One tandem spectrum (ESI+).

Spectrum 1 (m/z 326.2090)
86.095 (Intensität 22) "C5H12N+"
98.058 (Intensität 7)
101.078 (Intensität 9)
116.072 (Intensität 17) "C5H10NO2+"
126.020 (Intensität 6)
171.119 (Intensität 7)
190.033 (Intensität 9)
195.119 (Intensität 6) "C15H15+ (loss of CH13N3O4)"
213.126 (Intensität 100)
214.133 (Intensität 10) "C13H16N3+ (loss of C3H12O4)"
Call: Ion C16H28N3O4+, likely [M+H]+ of C16H27N3O4; structure open. Confidence 0.93. Retention 102 s.
Possible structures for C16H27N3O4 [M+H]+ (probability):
- Ile-Pro-Pro, CCC(C)C(N)C(=O)N1CCCC1C(=O)N1CCCC1C(=O)O, p=36%
- Leu-Pro-Pro, CC(C)CC(N)C(=O)N1CCCC1C(=O)N1CCCC1C(=O)O, p=21%
- something else, p=43%

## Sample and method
Organism or sample type: Pseudomonas aeruginosa
Mass spectrometer: microTOF LC
Study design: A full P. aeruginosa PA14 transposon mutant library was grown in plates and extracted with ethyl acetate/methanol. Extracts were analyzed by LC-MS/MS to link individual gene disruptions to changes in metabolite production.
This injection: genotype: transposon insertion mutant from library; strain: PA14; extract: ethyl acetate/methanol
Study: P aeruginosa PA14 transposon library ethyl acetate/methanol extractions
Tags: proteomics
Accession: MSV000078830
